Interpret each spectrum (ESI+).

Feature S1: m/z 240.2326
55.054	14	C4H7+ loss of C11H23NO
56.965	10
57.070	100	C4H9+ loss of C11H21NO
58.065	22	C3H8N+ loss of C12H22O
67.054	16	C5H7+ loss of C10H23NO
71.085	36	C5H11+ loss of C10H19NO
81.070	18	C6H9+ loss of C9H21NO
83.085	12	C6H11+ loss of C9H19NO
84.959	6
85.101	28	C6H13+ loss of C9H17NO
95.085	49	C7H11+ loss of C8H19NO
109.101	25	C8H13+ loss of C7H17NO
111.968	16
123.116	6	C9H15+ loss of C6H15NO
139.963	9
240.232	35	precursor
Annotation: The ion is C15H30NO+. RT 9.1 min.

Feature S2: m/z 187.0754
91.054	56	C7H7+ loss of C5H4O2
102.954	9
103.054	11	C8H7+ loss of C4H4O2
115.054	25	C9H7+ loss of C3H4O2
116.062	20	C9H8+•
128.062	29	C10H8+•
129.070	56	C10H9+ loss of C2H2O2
131.049	42	C9H7O+ loss of C3H4O
131.076	13
131.086	87	C10H11+ loss of C2O2
143.049	23	C10H7O+ loss of C2H4O
144.057	29	C10H8O+•
145.065	33	C10H9O+ loss of C2H2O
146.072	10	C10H10O+•
158.073	74	C11H10O+•
159.044	65	C10H7O2+ loss of C2H4
159.081	21	C11H11O+ loss of CO
174.068	100	C11H10O2+•
Annotation: The ion is C12H11O2+. RT 8.6 min.

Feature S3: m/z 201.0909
79.054	2
113.964	4
115.054	31	C9H7+ loss of C4H6O2
117.070	3
127.054	2
128.062	99	C10H8+•
129.070	3
141.070	5	C11H9+ loss of C2H4O2
143.049	6	C10H7O+ loss of C3H6O
143.085	100	C11H11+ loss of C2H2O2
145.065	10	C10H9O+ loss of C3H4O
153.070	3
157.065	2
171.080	21	C12H11O+ loss of CH2O
172.052	8
173.060	8	C11H9O2+ loss of C2H4
186.068	6
201.091	2	precursor
Annotation: The ion is C13H13O2+. RT 8.6 min.

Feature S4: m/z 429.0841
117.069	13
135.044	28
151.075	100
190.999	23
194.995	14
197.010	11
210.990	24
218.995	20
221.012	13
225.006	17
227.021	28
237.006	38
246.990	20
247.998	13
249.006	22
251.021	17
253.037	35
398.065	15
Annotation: Not annotated. RT 8.7 min.

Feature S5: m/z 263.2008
55.054	26	C4H7+
67.054	10	C5H7+ loss of C12H20O2
69.070	16	C5H9+ loss of C12H18O2
79.054	8	C6H7+ loss of C11H20O2
81.070	19	C6H9+ loss of C11H18O2
91.054	14	C7H7+ loss of C10H20O2
93.070	24	C7H9+ loss of C10H18O2
95.085	17	C7H11+ loss of C10H16O2
105.033	6	C7H5O+ loss of C10H22O
105.070	100	C8H9+ loss of C9H18O2
107.085	31	C8H11+ loss of C9H16O2
109.101	10	C8H13+ loss of C9H14O2
119.085	67	C9H11+ loss of C8H16O2
121.101	20	C9H13+ loss of C8H14O2
133.101	36	C10H13+ loss of C7H14O2
135.117	12	C10H15+ loss of C7H12O2
147.116	40	C11H15+ loss of C6H12O2
161.132	8	C12H17+ loss of C5H10O2
Annotation: The ion is C17H27O2+. Class: Prenol lipids. RT 9.2 min.

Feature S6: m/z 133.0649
55.018	18	C3H3O+ loss of C6H6
77.038	6	C6H5+ loss of C3H4O
79.054	55	C6H7+ loss of C3H2O
91.054	3
95.049	26	C6H7O+ loss of C3H2
103.054	30	C8H7+ loss of CH2O
105.069	100	C8H9+ loss of CO
107.049	3
115.054	9	C9H7+ loss of H2O
131.049	2
133.064	26	precursor
Annotation: The ion is C9H9O+. RT 8.6 min.

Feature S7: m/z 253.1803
55.054	42	C4H7+ loss of C11H18O3
67.054	31	C5H7+ loss of C10H18O3
69.070	100	C5H9+ loss of C10H16O3
79.054	23	C6H7+ loss of C9H18O3
81.070	72	C6H9+ loss of C9H16O3
83.085	21	C6H11+ loss of C9H14O3
93.070	41	C7H9+ loss of C8H16O3
95.085	46	C7H11+ loss of C8H14O3
105.070	25	C8H9+ loss of C7H16O3
107.085	51	C8H11+ loss of C7H14O3
109.065	36	C7H9O+ loss of C8H16O2
109.101	38	C8H13+ loss of C7H12O3
110.072	20
111.116	29	C8H15+ loss of C7H10O3
121.101	30	C9H13+ loss of C6H12O3
123.080	50	C8H11O+ loss of C7H14O2
137.096	26	C9H13O+ loss of C6H12O2
145.101	22
Annotation: The ion is C15H25O3+. RT 8.9 min.

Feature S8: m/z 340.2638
67.054	17	C5H7+
69.070	69	C5H9+
79.054	8	C6H7+
81.070	100	C6H9+
84.081	12	C5H10N+
93.070	21	C7H9+
95.086	31	C7H11+
96.081	23	C6H10N+
105.070	27	C8H9+
107.086	18	C8H11+
109.102	34	C8H13+
119.086	19	C9H11+
121.065	99	C8H9O+
121.102	17	C9H13+
133.102	11
135.045	13
135.117	8	C10H15+
147.117	32	C11H15+ loss of C12H19NO
Annotation: C23H34NO+; most likely C23H33NO as [M+H]+. No structure assigned. Class: Prenol lipids. RT 9.1 min.
Structure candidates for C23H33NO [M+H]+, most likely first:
CC(C)=CCCC(C)=CCCC(C)=CC=NCCc1ccc(O)cc1 (in silico), p=14%
other, p=86%

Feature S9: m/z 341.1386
69.069	3
79.054	3	C6H7+
81.070	4
105.069	7	C8H9+
107.050	3	C7H7O+
109.101	4
121.065	3	C8H9O+
131.049	14	C9H7O+
133.065	20	C9H9O+
134.036	6
135.044	100	C8H7O2+
137.059	4	C8H9O2+
145.065	4	C10H9O+ loss of C10H12O4
149.059	11	C9H9O2+ loss of C11H12O3
154.122	8
161.059	15	C10H9O2+ loss of C10H12O3
173.060	3	C11H9O2+ loss of C9H12O3
187.076	5
Annotation: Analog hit: Knemolic acid B | O=C(O)c1c(O)cccc1CCCCCCc1ccc2c(c1)OCO2 | [M+H-H2O]+ | delta +15.9949 | +O. That gives C20H21O5+. The formula is firmer than the structure. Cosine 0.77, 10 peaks. RT 9.0 min.

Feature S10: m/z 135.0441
51.023	36	C4H3+ loss of C4H4O2
53.038	8	C4H5+ loss of C4H2O2
65.038	2
67.054	5
77.038	83	C6H5+ loss of C2H2O2
79.054	36	C6H7+ loss of C2O2
95.049	100
105.033	33	C7H5O+ loss of CH2O
105.044	4
135.044	61	precursor
Annotation: The ion is C8H7O2+. RT 8.6 min.

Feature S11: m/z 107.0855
65.038	40	C5H5+ loss of C3H6
67.054	4	C5H7+ loss of C3H4
79.054	15	C6H7+ loss of C2H4
91.054	100	C7H7+ loss of CH4
92.062	4
95.049	8
105.070	12
107.085	4	precursor
Annotation: The ion is C8H11+. RT 9.2 min.

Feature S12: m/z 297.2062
67.054	22	C5H7+
69.070	23	C5H9+
81.070	56	C6H9+
93.070	45	C7H9+
95.085	30	C7H11+
105.070	78	C8H9+ loss of C9H20O4
107.085	60	C8H11+ loss of C9H18O4
109.064	27	C7H9O+ loss of C10H20O3
119.085	76	C9H11+ loss of C8H18O4
121.101	27	C9H13+ loss of C8H16O4
127.111	68	C8H15O+ loss of C9H14O3
131.085	34	C10H11+ loss of C7H18O4
133.101	79	C10H13+ loss of C7H16O4
145.101	90	C11H13+ loss of C6H16O4
151.111	48	C10H15O+ loss of C7H14O3
159.116	87	C12H15+ loss of C5H14O4
161.132	100	C12H17+ loss of C5H12O4
201.163	31	C15H21+ loss of C2H8O4
Annotation: Ion formula probably C17H29O4+. RT 8.8 min.

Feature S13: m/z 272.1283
70.065	5
72.081	4
98.060	16	C5H8NO+ (piece *C(=O)N1CCCC1)
115.054	33	C9H7+ loss of C7H11NO3
117.070	2	C9H9+ loss of C7H9NO3
135.044	86	C8H7O2+ loss of C8H11NO
136.076	3	C8H10NO+ loss of C8H8O2
137.084	6
143.049	29	C10H7O+ loss of C6H11NO2
159.044	7	C10H7O2+ loss of C6H11NO
171.044	23	C11H7O2+ loss of C5H11NO
173.060	13	C11H9O2+ (piece *C=CC=Cc1ccc2c(c1)OCO2)
201.055	100	C12H9O3+ (piece *C(=O)C=CC=Cc1ccc2c(c1)OCO2)
Annotation: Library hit: Piperyline; C16H17NO3; [M+H]+; O=C(C=CC=Cc1ccc2c(c1)OCO2)N1CCCC1. (Benzodioxoles). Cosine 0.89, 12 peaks. RT 8.8 min.

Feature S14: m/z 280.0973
60.044	5	C2H6NO+
69.069	5
81.070	6
93.070	5	C7H9+ loss of C10H5NO3
95.085	4
107.085	3
109.101	5
192.912	4
219.068	31	C15H9NO+•
220.061	9
235.063	9
236.071	39	C15H10NO2+ loss of C2H4O
247.062	3
248.071	4
251.058	7
264.065	100	C16H10NO3+ loss of CH4
265.074	27	C16H11NO3+•
280.097	42	precursor
Annotation: C17H14NO3+; most likely C17H13NO3 as [M+H]+. No structure assigned. RT 9.2 min.
Structure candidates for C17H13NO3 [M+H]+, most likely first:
Aristolactam BII, COc1cc2c3c(cc4ccccc4c3c1OC)N=C2O, p=22%
COc1cc2ccnc3c2c(c1OC)-c1cc(O)ccc1-3, p=7%
COc1cc2ccnc3c2c(c1OC)-c1c(O)cccc1-3, p=4%
other, p=67%

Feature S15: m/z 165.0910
65.038	7	C5H5+ loss of C5H8O2
78.046	13	C6H6+•
79.054	50	C6H7+ loss of C4H6O2
91.054	36	C7H7+ loss of C3H6O2
92.062	9
93.070	8	C7H9+ loss of C3H4O2
95.049	18	C6H7O+ loss of C4H6O
103.054	12	C8H7+ loss of C2H6O2
104.062	15	C8H8+•
105.069	37	C8H9+ loss of C2H4O2
107.049	63	C7H7O+ loss of C3H6O
119.049	14	C8H7O+ loss of C2H6O
120.057	15	C8H8O+•
121.065	100	C8H9O+ loss of C2H4O
122.072	20	C8H10O+•
149.059	15	C9H9O2+ loss of CH4
150.067	15	C9H10O2+•
165.091	34	precursor
Annotation: The ion is C10H13O2+. RT 8.7 min.

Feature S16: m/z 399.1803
83.049	5	C5H7O+
121.065	6	C8H9O+
146.073	11	C10H10O+•
151.075	12	C9H11O2+
162.067	8
177.091	100	C11H13O2+
181.085	16	C10H13O3+
184.817	7
221.081	10
303.836	7
319.280	7
356.662	6
Annotation: The ion is C23H27O6+. RT 8.9 min.

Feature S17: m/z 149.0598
53.038	3
65.038	55	C5H5+ loss of C4H4O2
77.038	6	C6H5+ loss of C3H4O2
79.054	4
91.054	100	C7H7+ loss of C2H2O2
93.070	13	C7H9+ loss of C2O2
95.049	28	C6H7O+ loss of C3H2O
119.049	19	C8H7O+ loss of CH2O
149.059	37	precursor
Annotation: The ion is C9H9O2+. RT 8.6 min.

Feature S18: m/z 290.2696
57.070	25	C4H9+
58.065	24	C3H8N+
60.044	7	C2H6NO+
68.049	2
71.085	8	C5H11+
74.060	36	C3H8NO+
85.101	2
86.060	5	C4H8NO+
88.075	69	C4H10NO+
104.070	3
118.086	23	C5H12NO2+ loss of C11H24O
122.081	17	C4H12NO3+ loss of C12H24
242.248	100	C15H32NO+ loss of CH4O2
272.259	3
290.269	11	precursor
Annotation: The ion is C16H36NO3+. Class: Organonitrogen compounds. RT 9.1 min.

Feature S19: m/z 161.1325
55.054	18	C4H7+ loss of C8H10
55.934	11
67.054	22	C5H7+ loss of C7H10
69.069	11	C5H9+ loss of C7H8
78.930	33
79.054	27	C6H7+ loss of C6H10
81.069	34	C6H9+ loss of C6H8
91.054	58	C7H7+ loss of C5H10
93.069	17	C7H9+ loss of C5H8
95.049	9
96.941	17
103.054	12	C8H7+ loss of C4H10
105.069	100	C8H9+ loss of C4H8
117.070	15	C9H9+ loss of C3H8
119.085	59	C9H11+ loss of C3H6
119.957	7
133.101	19	C10H13+ loss of C2H4
146.084	14
Annotation: The ion is C12H17+. RT 8.9 min.

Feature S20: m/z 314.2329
81.069	14	C6H9+
85.065	17	C5H9O+
93.070	16	C7H9+
95.085	19	C7H11+
99.080	9	C6H11O+
105.070	42	C8H9+
107.085	29	C8H11+
109.101	10	C8H13+
117.070	10	C9H9+ loss of C8H23NO4
119.085	47	C9H11+ loss of C8H21NO4
121.101	15	C9H13+ loss of C8H19NO4
131.085	22	C10H11+ loss of C7H21NO4
133.101	24	C10H13+ loss of C7H19NO4
145.101	58	C11H13+ loss of C6H19NO4
159.117	59	C12H15+ loss of C5H17NO4
161.132	100	C12H17+ loss of C5H15NO4
173.132	14
201.164	26	C15H21+ loss of C2H11NO4
Annotation: The ion is C17H32NO4+. RT 8.9 min.

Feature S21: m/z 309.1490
91.054	7	C7H7+
105.069	6	C8H9+
107.049	4	C7H7O+
117.070	3
121.064	100	C8H9O+ loss of C12H12O2
131.049	4	C9H7O+ loss of C11H14O2
133.064	33	C9H9O+ loss of C11H12O2
135.044	41	C8H7O2+ loss of C12H14O
135.080	16	C9H11O+ loss of C11H10O2
145.065	6	C10H9O+ loss of C10H12O2
147.080	42	C10H11O+ loss of C10H10O2
157.064	3
159.080	5	C11H11O+ loss of C9H10O2
161.059	5	C10H9O2+ loss of C10H12O
163.075	2
171.080	3
187.075	3
Annotation: C20H21O3+; most likely C20H20O3 as [M+H]+. No structure assigned. RT 8.9 min.

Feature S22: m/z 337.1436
103.054	4
121.064	6	C8H9O+
131.049	25	C9H7O+
135.044	26	C8H7O2+
136.051	4
146.072	12	C10H10O+•
149.059	72	C9H9O2+ loss of C12H12O2
150.067	9
151.075	41	C9H11O2+ loss of C12H10O2
161.059	61	C10H9O2+ loss of C11H12O2
165.091	100	C10H13O2+ loss of C11H8O2
173.060	12	C11H9O2+ loss of C10H12O2
174.068	4
177.091	93	C11H13O2+ loss of C10H8O2
185.060	9	C12H9O2+ loss of C9H12O2
189.091	22	C12H13O2+ loss of C9H8O2
201.091	5	C13H13O2+ loss of C8H8O2
306.126	8
Annotation: The ion is C21H21O4+. RT 9.2 min.

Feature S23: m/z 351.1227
91.054	4	C7H7+
103.054	5	C8H7+
121.065	4	C8H9O+
131.049	25	C9H7O+
133.065	23	C9H9O+
135.044	32	C8H7O2+
149.060	92	C9H9O2+
161.060	77	C10H9O2+ loss of C11H10O3
165.055	56	C9H9O3+ loss of C12H10O2
173.060	22	C11H9O2+ loss of C10H10O3
179.070	100	C10H11O3+ loss of C11H8O2
185.060	16	C12H9O2+ loss of C9H10O3
191.070	77	C11H11O3+ loss of C10H8O2
199.076	6	C13H11O2+ loss of C8H8O3
203.070	18	C12H11O3+ loss of C9H8O2
215.071	6
263.107	6	C18H15O2+ loss of C3H4O3
293.118	7
Annotation: The ion is C21H19O5+. RT 9.2 min.

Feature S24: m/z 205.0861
91.054	7	C7H7+ loss of C5H6O3
103.054	4
115.054	5	C9H7+ loss of C3H6O3
116.062	3
117.070	43	C9H9+ loss of C3H4O3
119.086	7	C9H11+ loss of C3H2O3
128.062	10
129.070	100	C10H9+ loss of C2H4O3
131.049	7
133.065	3
135.044	8	C8H7O2+ loss of C4H6O
144.057	7
145.065	75	C10H9O+ loss of C2H4O2
147.081	9
157.065	35	C11H9O+ loss of CH4O2
174.068	14	C11H10O2+•
175.076	10	C11H11O2+ loss of CH2O
187.076	22	C12H11O2+ loss of H2O
Annotation: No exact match. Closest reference: 1-[3-hydroxy-2-(2-hydroxypropan-2-yl)-2,3-dihydro-1-benzofuran-5-yl]ethanone, CC(=O)c1ccc2c(c1)C(O)C(C(C)(C)O)O2 ([M+H-H2O]+ 219.1016), shifted by -14.0157 (-CH2). That gives C12H13O3+. The link is tentative. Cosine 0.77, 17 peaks. RT 8.6 min.

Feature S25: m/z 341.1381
103.054	3	C8H7+
105.070	4	C8H9+
107.049	2	C7H7O+
121.065	2	C8H9O+
123.044	2	C7H7O2+
131.049	17	C9H7O+
133.065	20	C9H9O+
134.036	8
135.044	100	C8H7O2+
145.065	4	C10H9O+ loss of C10H12O4
149.060	15	C9H9O2+ loss of C11H12O3
161.060	14	C10H9O2+ loss of C10H12O3
173.060	4	C11H9O2+ loss of C9H12O3
187.075	5	C12H11O2+ loss of C8H10O3
Annotation: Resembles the [M+H-H2O]+ spectrum of Knemolic acid B (O=C(O)c1c(O)cccc1CCCCCCc1ccc2c(c1)OCO2, m/z 325.1434); the precursor differs by +O. That gives C20H21O5+. Suggests an extra oxygen (hydroxylated or oxidized form). The scaffold is a hypothesis. RT 8.6 min.

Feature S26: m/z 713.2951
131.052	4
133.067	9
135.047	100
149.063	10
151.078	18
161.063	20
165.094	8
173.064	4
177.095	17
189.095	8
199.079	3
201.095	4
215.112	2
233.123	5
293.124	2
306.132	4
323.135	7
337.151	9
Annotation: Not annotated. RT 8.7 min.

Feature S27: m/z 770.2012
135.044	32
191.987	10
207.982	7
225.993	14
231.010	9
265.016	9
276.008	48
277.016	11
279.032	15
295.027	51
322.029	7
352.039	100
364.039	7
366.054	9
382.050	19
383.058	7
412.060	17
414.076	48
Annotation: Not annotated. RT 8.6 min.

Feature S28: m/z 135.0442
51.023	6	C4H3+ loss of C4H4O2
53.038	5	C4H5+ loss of C4H2O2
55.054	25
65.038	5	C5H5+ loss of C3H2O2
67.054	6
69.070	4
77.038	17	C6H5+ loss of C2H2O2
79.054	34	C6H7+ loss of C2O2
81.070	6
91.054	100	C7H7+ loss of CO2
93.070	35
95.049	53
105.033	5	C7H5O+ loss of CH2O
105.069	36
107.085	40
109.064	15
119.085	7
135.044	9	precursor
Annotation: The ion is C8H7O2+. RT 9.2 min.
Structure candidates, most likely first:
2-(hydroxymethyl)benzoic acid, O=C(O)c1ccccc1CO as [M+H-H2O]+, p=6%
Phthalide, O=C1OCc2ccccc21 as [M+H]+, p=5%
other, p=89%

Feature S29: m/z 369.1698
121.064	33	C8H9O+
135.044	5
145.065	8	C10H9O+
146.072	19	C10H10O+•
147.080	6	C10H11O+
149.059	27	C9H9O2+
151.075	58	C9H11O2+
161.059	5	C10H9O2+
162.067	11	C10H10O2+•
163.075	8	C10H11O2+
177.091	100	C11H13O2+ loss of C11H12O3
179.070	29	C10H11O3+ loss of C12H14O2
191.070	28	C11H11O3+ loss of C11H14O2
201.092	4
278.130	11	C19H18O2+•
288.115	12
309.150	4
319.133	11	C21H19O3+ loss of CH6O2
Annotation: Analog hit: arctigenin | COc1cc(CC2C(=O)OCC2Cc2ccc(OC)c(OC)c2)ccc1O | [M+H-H2O]+ | delta +14.0157 | +CH2. Ion formula C22H25O5+. Most simply one more CH2 (methylated form or homolog), position undetermined. The scaffold is a hypothesis. RT 8.9 min.

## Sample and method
Species: Piper nigrum
This injection: method: Orbitrap ID-X, LC-MS/MS
Dataset: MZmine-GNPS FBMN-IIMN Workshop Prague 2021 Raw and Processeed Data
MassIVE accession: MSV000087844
